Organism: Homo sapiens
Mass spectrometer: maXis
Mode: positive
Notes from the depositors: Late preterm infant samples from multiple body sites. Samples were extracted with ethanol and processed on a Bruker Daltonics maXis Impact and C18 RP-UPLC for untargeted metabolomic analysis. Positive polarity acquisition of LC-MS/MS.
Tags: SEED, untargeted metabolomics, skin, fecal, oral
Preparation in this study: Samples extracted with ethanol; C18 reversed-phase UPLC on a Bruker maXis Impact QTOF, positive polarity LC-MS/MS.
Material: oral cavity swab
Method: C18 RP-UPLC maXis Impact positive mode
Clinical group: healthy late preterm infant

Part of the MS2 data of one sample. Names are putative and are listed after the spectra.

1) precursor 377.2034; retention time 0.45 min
(74.0613;6)[C3H8NO+]  (98.0606;7)[C5H8NO+]  (116.0711;58)[C5H10NO2+]  (118.0857;25)[C5H12NO2+]  (127.0870;6)[C6H11N2O+]  (143.0817;24)[C6H11N2O2+]  (143.1178;9)[C7H15N2O+]  (145.0611;5)[C5H9N2O3+]  (145.0973;18)[C6H13N2O2+]  (149.0600;8)[C9H9O2+]  (155.0818;12)[C7H11N2O2+]  (161.0922;38)[C6H13N2O3+]  (171.0768;100)[C7H11N2O3+]  (172.0801;6)  (173.0106;8)  (173.0919;15)[C7H13N2O3+]  (189.0872;15)[C7H13N2O4+ (loss of C8H16N2O3)]  (189.1236;30)[C8H17N2O3+ (loss of C7H12N2O4)]  (191.0235;15)  (214.1189;6)[C9H16N3O3+ (loss of C6H13NO4)]  (242.1127;14)[C10H16N3O4+ (loss of C5H13NO3)]  (259.0854;6)  (261.0665;6)
2) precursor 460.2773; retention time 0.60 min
(74.0604;8)[C3H8NO+]  (84.0454;6)[C4H6NO+]  (86.0972;45)[C5H12N+]  (119.0806;9)  (129.1010;9)  (130.0503;28)[C5H8NO3+]  (130.0883;5)[C6H12NO2+]  (131.0517;4)  (147.0765;81)[C5H11N2O3+]  (147.1112;6)  (148.0791;5)  (170.0434;19)  (173.0919;6)[C7H13N2O3+]  (173.1278;6)  (185.1289;5)[C9H17N2O2+]  (185.1644;58)[C10H21N2O+]  (186.1369;5)  (186.1681;5)  (201.1233;8)[C9H17N2O3+]  (213.0903;9)  (213.1593;31)[C11H21N2O2+]  (230.1138;13)[C9H16N3O4+]  (231.0973;19)[C9H15N2O5+]  (240.1332;4)  (242.0991;12)  (248.1248;100)[C9H18N3O5+]  (249.1285;7)  (258.1127;6)  (258.1442;10)  (270.1863;5)[C18H24NO+ (loss of C2H14N4O6)]  (276.1554;9)[C11H22N3O5+ (loss of C9H16N2O2)]  (314.1727;4)  (314.2114;4)  (329.1817;14)[C14H25N4O5+ (loss of C6H13NO2)]  (347.1938;15)  (460.2807;6)[C20H38N5O7+ precursor]
3) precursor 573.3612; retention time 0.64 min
(86.0973;18)[C5H12N+]  (129.1025;15)[C6H13N2O+]  (130.0865;10)[C6H12NO2+]  (147.1129;28)[C6H15N2O2+]  (173.0925;7)[C7H13N2O3+]  (185.1266;5)  (199.1819;37)[C11H23N2O+]  (200.1832;4)  (201.0876;8)  (227.1749;40)[C12H23N2O2+]  (228.1786;6)  (240.1320;4)[C6H18N5O5+]  (258.1450;24)[C11H20N3O4+]  (259.1455;3)  (261.1086;9)  (276.0800;4)  (276.1562;25)[C11H22N3O5+]  (277.1583;6)  (294.0883;4)[C16H12N3O3+]  (298.2138;18)[C15H28N3O3+]  (299.2137;5)[C19H27N2O+]  (311.1698;3)  (314.1686;5)  (329.1806;3)  (337.1061;28)  (338.1136;5)  (347.1931;54)  (348.1958;13)  (365.1361;26)  (366.1386;5)  (399.2639;3)  (427.2584;8)  (428.2592;3)  (460.2764;16)[C20H38N5O7+ (loss of C6H11NO)]  (461.2905;4)  (573.3620;100)[C26H49N6O8+ precursor]
4) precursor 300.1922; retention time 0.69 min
(70.0664;20)[C4H8N+]  (86.0969;10)[C5H12N+]  (105.0358;5)  (151.0394;4)[C8H7O3+ (loss of C6H19N3O)]  (157.0844;18)  (164.0704;6)[C9H10NO2+ (loss of C5H16N2O2)]  (169.0185;4)  (187.0265;9)  (187.1078;100)[C8H15N2O3+ (loss of C6H11NO)]  (188.1106;7)  (205.0413;9)
5) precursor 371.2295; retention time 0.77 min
(84.0460;14)[C4H6NO+]  (84.0810;41)[C5H10N+]  (86.0959;34)[C5H12N+]  (105.0390;4)  (129.0651;14)  (129.1024;44)[C6H13N2O+]  (130.0866;77)[C6H12NO2+]  (147.1133;52)[C6H15N2O2+]  (148.1177;7)  (149.0624;10)  (157.0850;13)  (175.1203;7)  (197.1297;100)[C10H17N2O2+ (loss of C7H14N2O3)]  (198.1302;7)  (205.0397;5)  (209.0389;5)  (213.1240;5)[C10H17N2O3+ (loss of C7H14N2O2)]  (217.0386;5)  (231.0542;4)  (260.1971;13)[C12H26N3O3+ (loss of C5H5NO2)]  (371.2288;76)[C17H31N4O5+ precursor]
6) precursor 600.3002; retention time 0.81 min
(84.0820;10)[C5H10N+]  (129.1027;48)[C6H13N2O+]  (130.0845;6)  (147.1125;16)[C6H15N2O2+]  (157.0614;6)[C6H9N2O3+]  (185.0558;8)  (197.1295;34)[C10H17N2O2+]  (198.1320;10)  (202.0820;6)  (209.0911;14)  (225.1236;6)[C11H17N2O3+]  (226.1180;18)  (230.0771;12)  (231.0606;8)  (244.1299;17)  (261.1035;6)  (261.1570;88)[C10H21N4O4+]  (262.1412;10)  (279.0914;6)  (283.1072;8)  (323.1358;13)  (337.1029;13)  (340.1536;8)[C15H22N3O6+]  (341.1487;16)  (359.1593;10)  (365.1397;26)  (376.1806;27)  (377.1816;6)  (391.0916;7)  (407.0636;6)  (409.1695;10)  (413.1423;7)  (426.2026;6)  (441.1407;7)[C16H21N6O9+ (loss of C9H21NO)]  (583.2665;10)  (600.3008;100)[C25H42N7O10+ precursor]
7) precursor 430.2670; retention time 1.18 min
(72.0815;8)[C4H10N+]  (84.0445;9)[C4H6NO+]  (86.0966;28)[C5H12N+]  (101.0713;4)[C4H9N2O+]  (105.0340;6)[C7H5O+]  (114.0916;16)[C6H12NO+]  (130.0498;36)[C5H8NO3+]  (141.0667;6)[C6H9N2O2+]  (147.0770;100)[C5H11N2O3+]  (148.0791;10)  (149.0596;12)[C9H9O2+]  (157.1344;89)[C8H17N2O+]  (158.1363;9)  (159.0772;21)[C6H11N2O3+]  (175.1188;10)[C6H15N4O2+]  (181.0497;7)  (183.1494;9)[C10H19N2O+]  (185.1295;49)[C9H17N2O2+]  (185.1608;6)  (186.1309;5)  (187.0687;7)  (193.1327;5)  (211.1464;5)  (229.1172;5)  (246.1448;45)[C10H20N3O4+ (loss of C9H16N2O2)]  (247.1470;7)  (271.1725;5)  (288.2124;5)  (368.2274;12)[C17H30N5O4+ (loss of C2H6O2)]  (385.2569;10)  (386.2663;4)
8) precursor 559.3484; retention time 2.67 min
(84.0818;32)[C5H10N+]  (86.0968;12)[C5H12N+]  (101.1072;11)[C5H13N2+]  (129.1035;81)[C6H13N2O+]  (132.1021;7)[C6H14NO2+]  (159.0783;17)[C6H11N2O3+]  (187.0721;24)  (197.1657;32)[C11H21N2O+]  (199.1080;5)[C9H15N2O3+]  (203.1391;11)[C9H19N2O3+]  (214.1934;16)  (224.1775;9)[C12H22N3O+]  (225.1653;5)  (241.1427;5)  (242.1891;12)  (245.1879;24)  (261.0648;10)  (279.0909;24)  (279.1203;8)  (281.1378;35)  (282.1399;5)  (283.1528;52)  (284.1559;8)  (300.1575;7)  (301.0760;12)  (318.1657;10)  (337.1091;10)[C9H17N6O8+]  (339.2029;7)  (340.1879;6)[C16H26N3O5+]  (357.2160;23)[C16H29N4O5+]  (358.2246;5)[C18H32NO6+]  (400.2578;18)  (428.2506;14)[C19H34N5O6+ (loss of C6H13NO2)]  (431.2589;5)  (468.2171;7)  (559.3484;100)[C25H47N6O8+ precursor]
9) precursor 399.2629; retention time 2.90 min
(70.0664;34)[C4H8N+]  (86.0976;13)[C5H12N+]  (98.0620;4)[C5H8NO+]  (118.0874;8)[C5H12NO2+]  (126.0558;4)[C6H8NO2+]  (141.1033;91)[C7H13N2O+]  (142.1068;8)  (143.1171;5)[C7H15N2O+]  (149.0610;4)[C9H9O2+]  (169.0986;91)[C8H13N2O2+]  (170.1026;5)  (183.1510;16)[C10H19N2O+]  (187.1064;6)[C8H15N2O3+]  (189.1255;37)[C8H17N2O3+]  (211.1470;22)  (215.0253;5)  (282.1812;6)[C14H24N3O3+ (loss of C5H11NO2)]  (286.1782;100)  (287.1814;16)  (399.2606;11)[C19H35N4O5+ precursor]
10) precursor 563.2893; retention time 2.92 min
(86.0979;6)[C5H12N+]  (104.0535;10)[C4H10NS+]  (127.0876;7)[C6H11N2O+]  (161.0934;22)[C6H13N2O3+]  (173.1297;59)[C8H17N2O2+]  (174.1331;5)  (175.0917;34)[C7H15N2OS+]  (201.1247;100)[C9H17N2O3+]  (202.1277;13)  (203.0863;32)  (227.1396;5)[C11H19N2O3+]  (251.1265;7)  (254.1527;6)  (272.1623;92)  (273.1654;14)  (274.1244;6)  (292.1350;10)  (327.2058;4)  (337.1057;7)[C12H21N2O7S+]  (343.1984;4)  (363.1723;5)[C14H27N4O5S+]  (375.2087;4)  (403.2044;9)
11) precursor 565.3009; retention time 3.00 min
(86.0974;65)[C5H12N+]  (136.0763;16)[C8H10NO+]  (143.1189;27)[C7H15N2O+]  (157.0986;28)[C7H13N2O2+]  (165.0557;9)[C9H9O3+]  (171.1141;24)[C8H15N2O2+]  (182.0826;27)[C9H12NO3+]  (216.0674;19)[C12H10NO3+]  (228.1360;28)[C10H18N3O3+]  (231.0555;17)  (233.0935;8)[C12H13N2O3+]  (237.0888;38)  (242.1876;8)[C12H24N3O2+]  (249.0667;31)[C15H9N2O2+]  (250.1202;19)[C12H16N3O3+]  (251.1043;9)  (261.0887;8)  (262.0728;55)  (263.0761;7)  (270.1830;25)  (275.1417;12)  (278.1158;10)  (279.0994;73)  (280.1032;12)  (285.1578;26)  (286.1420;23)  (296.1261;100)  (297.1292;16)  (339.2059;11)  (384.2272;23)  (385.2121;23)  (387.1354;24)  (388.1398;14)[C20H22NO7+ (loss of C6H19N5O)]  (409.2115;9)  (520.2801;10)[C25H38N5O7+ (loss of CH3NO)]  (565.3022;20)[C26H41N6O8+ precursor]
12) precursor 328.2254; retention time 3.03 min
(61.0134;5)  (70.0663;58)[C4H8N+]  (84.0818;18)[C5H10N+]  (86.0975;32)[C5H12N+]  (97.0681;6)  (98.0596;11)[C5H8NO+]  (104.0537;39)  (105.0357;30)[C7H5O+]  (110.0729;5)  (125.0610;10)[C7H9O2+]  (126.0553;9)[C6H8NO2+]  (127.0851;6)[C6H11N2O+]  (129.1020;5)[C6H13N2O+ (loss of C10H17NO3)]  (130.0701;14)  (130.0861;18)[C6H12NO2+ (loss of C10H18N2O2)]  (131.0859;5)[C10H11+ (loss of C6H19N3O4)]  (137.0612;20)[C8H9O2+ (loss of C8H21N3O2)]  (147.1138;43)[C6H15N2O2+ (loss of C10H15NO2)]  (149.0603;88)[C9H9O2+ (loss of C7H21N3O2)]  (157.1358;13)[C8H17N2O+ (loss of C8H13NO3)]  (158.0658;8)  (159.0700;6)  (163.0775;19)[C10H11O2+ (loss of C6H19N3O2)]  (175.0414;6)[C10H7O3+ (loss of C6H23N3O)]  (175.0912;32)  (203.0870;11)  (211.1469;7)[C11H19N2O2+ (loss of C5H11NO2)]  (215.1400;58)[C10H19N2O3+ (loss of C6H11NO)]  (216.1446;6)  (226.1574;10)[C11H20N3O2+ (loss of C5H10O2)]  (231.0556;7)  (240.1748;12)  (241.1759;5)  (244.1681;100)  (245.1703;14)  (268.1671;6)[C13H22N3O3+ (loss of C3H8O)]
13) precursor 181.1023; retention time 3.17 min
(91.0559;5)[C7H7+ (loss of C7H6)]  (108.0226;6)  (108.0804;4)  (109.0659;5)  (115.0553;8)[C9H7+ (loss of C5H6)]  (123.0086;6)  (123.0738;4)  (141.0711;16)[C11H9+ (loss of C3H4)]  (152.0574;5)  (153.0693;11)[C12H9+ (loss of C2H4)]  (165.0704;100)[C13H9+ (loss of CH4)]  (166.0775;52)  (167.0824;6)  (178.0800;9)  (179.0863;15)  (181.1027;6)[C14H13+ precursor]
14) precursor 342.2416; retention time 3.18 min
(70.0666;21)[C4H8N+]  (86.0975;8)[C5H12N+]  (105.0347;51)[C7H5O+]  (163.0768;55)[C10H11O2+ (loss of C7H21N3O2)]  (181.0513;23)[C9H9O4+ (loss of C8H23N3)]  (183.1510;9)[C10H19N2O+ (loss of C7H13NO3)]  (229.1569;100)  (230.1601;9)
15) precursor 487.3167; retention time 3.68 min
(86.0981;77)[C5H12N+]  (87.1008;14)  (102.0562;17)[C4H8NO2+]  (105.0323;10)  (123.0432;5)  (132.1012;18)[C6H14NO2+]  (136.0743;6)  (149.0634;18)  (159.0906;6)[C10H11N2+]  (166.0903;8)  (169.0957;6)  (197.1328;10)[C15H17+]  (203.0717;5)[C12H11O3+]  (207.1039;7)[C12H15O3+]  (215.0257;7)  (215.1410;100)[C10H19N2O3+]  (216.1434;18)  (225.1267;9)  (233.0817;48)  (234.0851;6)  (243.1368;80)  (244.1384;18)  (245.1882;37)  (246.1944;13)  (277.1087;7)  (277.1410;13)[C11H21N2O6+]  (279.0777;8)  (279.1210;9)[C10H19N2O7+]  (279.1586;14)  (281.1380;13)  (285.0669;14)  (287.1548;6)[C8H23N4O7+]  (293.1516;6)  (295.1042;7)  (301.1194;6)  (485.2161;6)
16) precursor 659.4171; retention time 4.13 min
(70.0658;5)[C4H8N+]  (86.0967;7)[C5H12N+]  (120.0819;16)[C8H10N+]  (133.0869;7)  (141.1030;17)[C7H13N2O+]  (169.0985;92)[C8H13N2O2+]  (170.1017;10)  (171.1128;5)[C8H15N2O2+]  (181.0509;9)  (183.1508;23)[C10H19N2O+]  (211.1458;60)[C11H19N2O2+]  (212.1464;5)  (219.1507;13)[C13H19N2O+]  (240.1720;17)[C12H22N3O2+]  (247.1463;12)  (268.1672;99)[C13H22N3O3+]  (269.1699;19)  (279.1731;26)  (282.1840;100)  (283.1852;14)  (337.1082;6)  (349.1636;9)  (349.2003;6)  (353.2570;43)  (354.2630;9)  (381.2534;59)  (382.2570;12)  (387.2433;14)  (415.2394;23)[C22H31N4O4+]  (416.2448;5)  (500.3241;14)  (528.3226;18)  (529.3279;6)  (546.3322;32)  (547.3354;11)  (659.4168;86)[C34H55N6O7+ precursor]
17) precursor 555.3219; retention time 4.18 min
(86.0976;31)[C5H12N+]  (120.0818;4)[C8H10N+]  (136.0766;100)[C8H10NO+]  (137.0799;9)  (166.0875;9)[C9H12NO2+]  (199.1817;9)[C11H23N2O+]  (227.1772;5)[C12H23N2O2+]  (249.1618;80)  (250.1655;14)  (277.1573;41)  (278.1604;6)  (279.1727;25)  (280.1765;4)
18) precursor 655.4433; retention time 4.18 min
(70.0662;11)[C4H8N+]  (86.0977;12)[C5H12N+]  (133.0874;9)  (173.1298;15)[C8H17N2O2+]  (181.0520;8)  (183.1505;57)[C10H19N2O+]  (184.1537;7)  (201.1242;21)[C9H17N2O3+]  (211.1458;88)[C11H19N2O2+]  (212.1476;8)  (229.1034;6)  (245.1871;6)[C12H25N2O3+]  (280.1680;27)  (296.1997;6)  (298.1782;46)  (299.1829;9)  (324.2316;26)  (325.2346;7)  (337.1067;34)  (338.1112;36)  (339.1130;8)  (383.2687;16)  (393.2535;45)  (394.2566;12)  (411.2629;57)[C20H35N4O5+]  (412.2668;15)  (478.3439;6)  (496.3530;14)  (497.3577;5)  (506.3381;24)  (507.3411;8)  (524.3485;19)  (525.3483;6)  (542.3591;27)  (543.3622;12)  (655.4438;100)[C32H59N6O8+ precursor]
19) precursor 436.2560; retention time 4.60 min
(97.1015;38)[C7H13+]  (105.0333;34)[C7H5O+]  (107.0854;25)[C8H11+]  (111.0802;32)[C7H11O+]  (125.0960;65)[C8H13O+]  (139.0752;18)[C8H11O2+]  (143.1066;21)[C8H15O2+]  (147.1198;14)  (149.0595;36)[C9H9O2+]  (153.0920;17)[C9H13O2+]  (157.0870;35)[C8H13O3+]  (163.0766;16)[C10H11O2+]  (171.1035;21)[C9H15O3+]  (175.1002;31)  (179.0009;19)  (189.1129;52)[C9H17O4+]  (197.0137;28)  (213.1124;100)[C11H17O4+]  (215.0208;38)[C8H7O7+]  (227.1285;80)[C12H19O4+]  (231.1243;82)[C11H19O5+]  (232.1275;20)  (245.1376;79)[C12H21O5+ (loss of C8H17NO4)]  (251.1215;14)  (263.2118;15)  (295.0862;23)  (309.1329;15)  (319.1524;94)[C18H23O5+ (loss of C2H15NO4)]  (335.1810;25)  (377.1954;20)  (383.2020;23)  (401.2211;42)[C20H33O8+ (loss of H2O + NH3)]  (417.2273;15)  (433.2209;47)  (433.2560;41)  (434.2301;20)

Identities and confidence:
1 (377.2034): Ion C15H29N4O7+, likely [M+H]+ of C15H28N4O7; structure open.
Structure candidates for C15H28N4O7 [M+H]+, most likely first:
- CC(NC(=O)C(NC(=O)C(N)CO)C(C)O)C(=O)NC(C(=O)O)C(C)C (in silico) (0.20)
- none of these (0.80)
2 (460.2773): Ion C20H38N5O7+, likely [M+H]+ of C20H37N5O7; structure open.
3 (573.3612): Ion C26H49N6O8+, likely [M+H]+ of C26H48N6O8; structure open. Likely class: Carboxylic acids and derivatives.
Structure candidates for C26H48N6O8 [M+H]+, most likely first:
- CCC(C)C(N)C(=O)NC(C(=O)NC(C)C(=O)NC(CCC(=O)O)C(=O)NC(CCCCN)C(=O)O)C(C)CC (0.47)
- none of these (0.53)
4 (300.1922): Ion C14H26N3O4+, likely [M+H]+ of C14H25N3O4; structure open.
5 (371.2295): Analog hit: PyroGlu-Pro-Lys | NCCCCC(NC(=O)C1CCCN1C(=O)C1CCC(=O)N1)C(=O)O | [M+H]+ | delta +16.0313 | +CH4. Ion C17H31N4O5+, neutral C17H30N4O5. The scaffold is a hypothesis.
6 (600.3002): Ion C25H42N7O10+, likely [M+H]+ of C25H41N7O10; structure open. Likely class: Peptidomimetics.
Structure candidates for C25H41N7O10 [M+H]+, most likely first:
- CCC(C)C(NC(=O)C1CCC(=O)N1)C(=O)NC(CC(=O)O)C(=O)NC(CC(N)=O)C(=O)NC(CCCCN)C(=O)O (in silico) (0.15)
- none of these (0.85)
7 (430.2670): Ion C19H36N5O6+, likely [M+H]+ of C19H35N5O6; structure open. Likely class: Polypeptides.
Structure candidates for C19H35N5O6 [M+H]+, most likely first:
- CCC(C)C(NC(=O)C(C)N)C(=O)NC(C(=O)NC(CCC(N)=O)C(=O)O)C(C)C (in silico) (0.06)
- CC(C)CC(NC(=O)C(C)N)C(=O)NC(C(=O)NC(CCC(N)=O)C(=O)O)C(C)C (in silico) (0.04)
- none of these (0.90)
8 (559.3484): Ion C25H47N6O8+, likely [M+H]+ of C25H46N6O8; structure open. Likely class: Carboxylic acids and derivatives.
9 (399.2629): Ion C19H35N4O5+, likely [M+H]+ of C19H34N4O5; structure open. Likely class: Polypeptides.
Structure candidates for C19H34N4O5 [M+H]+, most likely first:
- CCC(C)C(N)C(=O)N1CCCC1C(=O)NC(C)C(=O)NC(C(=O)O)C(C)C (in silico) (0.12)
- CC(C)CC(N)C(=O)N1CCCC1C(=O)NC(C)C(=O)NC(C(=O)O)C(C)C (in silico) (0.04)
- none of these (0.84)
10 (563.2893): Ion C23H43N6O8S+, likely [M+H]+ of C23H42N6O8S; structure open. Likely class: Polypeptides.
11 (565.3009): Ion C26H41N6O8+, likely [M+H]+ of C26H40N6O8; structure open. Likely class: Polypeptides.
Structure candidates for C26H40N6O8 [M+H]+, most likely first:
- CC(C)CC(NC(=O)CNC(=O)C(N)C(C)C)C(=O)NC(CC(N)=O)C(=O)NC(Cc1ccc(O)cc1)C(=O)O (in silico) (0.13)
- none of these (0.87)
12 (328.2254): Ion C16H30N3O4+, likely [M+H]+ of C16H29N3O4; structure open.
Structure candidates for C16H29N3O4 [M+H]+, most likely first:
- Ile-Pro-Val, CCC(C)C(N)C(=O)N1CCCC1C(=O)NC(C(=O)O)C(C)C (0.11)
- Leu-Pro-Val, CC(C)CC(N)C(=O)N1CCCC1C(=O)NC(C(=O)O)C(C)C (0.03)
- Diprotin B, CC(C)CC(NC(=O)C1CCCN1C(=O)C(N)C(C)C)C(=O)O (0.03)
- none of these (0.83)
13 (181.1023): Ion formula probably C14H13+.
14 (342.2416): diprotin A, CCC(C)C(N)C(=O)N1CCCC1C(=O)NC(C(=O)O)C(C)CC or a close isomer (C17H31N3O4, [M+H]+).
Structure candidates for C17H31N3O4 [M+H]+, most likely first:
- diprotin A, CCC(C)C(N)C(=O)N1CCCC1C(=O)NC(C(=O)O)C(C)CC (0.06)
- Ile-Pro-Leu, CCC(C)C(N)C(=O)N1CCCC1C(=O)NC(CC(C)C)C(=O)O (0.05)
- none of these (0.89)
15 (487.3167): Ion C23H43N4O7+, likely [M+H]+ of C23H42N4O7; structure open.
16 (659.4171): Ion C34H55N6O7+, likely [M+H]+ of C34H54N6O7; structure open.
17 (555.3219): The ion is C30H43N4O6+. Likely class: Polypeptides.
18 (655.4433): Ion C32H59N6O8+, likely [M+H]+ of C32H58N6O8; structure open.
19 (436.2560): The ion is C20H38NO9+. Likely class: Glycerolipids.
